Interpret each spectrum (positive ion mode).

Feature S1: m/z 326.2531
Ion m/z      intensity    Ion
95.0846      1
100.0198     1
116.9906     1
132.0775     1
145.0542     3
146.0599     1
158.0665     1
159.0692     10
160.0768     5            C10H10NO+
168.0718     1
172.0773     36           C11H10NO+
173.0822     10
174.0871     1
176.0475     1
183.0839     1
184.0757     6            C12H10NO+
185.0824     5
186.0909     7            C12H12NO+
189.0845     1
190.0187     1
198.0917     6            C13H12NO+
199.0978     3
200.0952     1
205.0988     1
212.1013     1
214.1273     2
222.0869     1
224.1040     2
240.1296     1
242.1452     1
249.9032     1
250.9118     1
256.1627     1
268.1607     1
324.2332     24
326.2491     100          C22H32NO+ precursor
Interpretation: C22H32NO+; most likely C22H31NO as [M+H]+. No structure assigned. (p = 0.93). tR 323 s.
Possible structures for C22H31NO [M+H]+ (probability): 2-[(E)-tridec-4-enyl]-1H-quinolin-4-one, CCCCCCCCC=CCCCc1cc(=O)c2ccccc2[nH]1: 0.30; something else: 0.70

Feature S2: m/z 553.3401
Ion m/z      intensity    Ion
161.0322     5
169.0377     11
187.0520     7
210.0854     4
211.1298     100          C10H20NaO3+
230.1376     4
239.1688     9
245.1099     5
267.1700     5
287.2021     5            C19H27O2+
289.1390     7            C15H22NaO4+
314.3108     5
337.1539     7
357.1938     41           C18H29O7+
358.1916     18
375.4608     4
383.2021     4
385.2046     6
398.2121     5
407.2776     59           C22H40NaO5+
408.2801     11
409.2965     23
414.9321     6
Interpretation: C28H50NaO9+; most likely C28H50O9 as [M+Na]+. No structure assigned. (p = 0.95). tR 327 s.
Possible structures for C28H50O9 [M+Na]+ (probability): CCCCCCC=CCC(CC(=O)OC(CCCCCCC)CC(=O)O)OC1OC(C)C(O)C(O)C1O: 0.20; CCCCCCCC=CC(CC(=O)O)OC(=O)CC(CCCCCCC)OC1OC(C)C(O)C(O)C1O (in silico): 0.06; something else: 0.74

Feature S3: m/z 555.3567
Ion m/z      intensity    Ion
150.0324     3
169.0451     10           C6H10NaO4+
170.0609     3
185.0829     3            C9H13O4+
187.0509     5
193.1290     2
211.1312     38
212.1344     4
217.1281     4
221.1571     3
227.1307     2
237.1482     10
238.1548     3
239.1664     8            C14H23O3+
270.1895     3
272.2193     3
273.1628     3
286.1712     3
287.6887     4
356.9948     3
357.1871     34
358.1888     10
383.2036     9            C18H32NaO7+
385.2214     5
386.2253     3
391.0204     3
401.2581     3
407.2789     31           C22H40NaO5+
408.2783     4
409.2952     48
410.2939     9
441.1322     3
525.3616     3
553.3355     37
553.5767     3
555.3497     100          C28H52NaO9+ precursor
Interpretation: C28H52NaO9+; most likely C28H52O9 as [M+Na]+. No structure assigned. (p = 0.97). tR 337 s.
Possible structures for C28H52O9 [M+Na]+ (probability): CCCCCCCCCC(CC(=O)O)OC(=O)CC(CCCCCCC)OC1OC(C)C(O)C(O)C1O: 0.44; CCCCCCCCCC(CC(=O)OC(CCCCCCC)CC(=O)O)OC1OC(C)C(O)C(O)C1O: 0.11; something else: 0.45

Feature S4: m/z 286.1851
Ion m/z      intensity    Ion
105.0668     3
115.0476     2
130.0634     8            C9H8N+
132.0482     4
146.0618     17           C9H8NO+
147.0679     6
148.0558     2
159.0647     2
162.0611     3
172.0782     5
173.0831     4
174.0575     4
175.0630     81
176.0693     14
183.0552     5
184.0783     4
186.0552     74           C11H8NO2+
187.0599     7
188.0737     24
189.0756     10
198.0957     5
199.0643     3
200.0753     16
201.0783     5
202.0911     10
204.0503     3
216.0960     3
226.1326     3
284.3359     3
286.1812     100          C18H24NO2+ precursor
Interpretation: C18H24NO2+; most likely C18H23NO2 as [M+H]+. No structure assigned. Class: Quinolines and derivatives. (p = 0.95). tR 449 s.
Possible structures for C18H23NO2 [M+H]+ (probability): 1-hydroxy-2-(non-1-en-1-yl)quinolin-4-one, CCCCCCCC=Cc1cc(=O)c2ccccc2n1O: 0.30; CCCCCCCC=Cc1[nH]c2ccccc2c(=O)c1O (in silico): 0.12; something else: 0.58

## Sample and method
Species: Pseudomonas aeruginosa
Instrument: microTOF LC
Extract: ethyl acetate/methanol
Genotype: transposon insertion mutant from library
Strain: PA14
Title: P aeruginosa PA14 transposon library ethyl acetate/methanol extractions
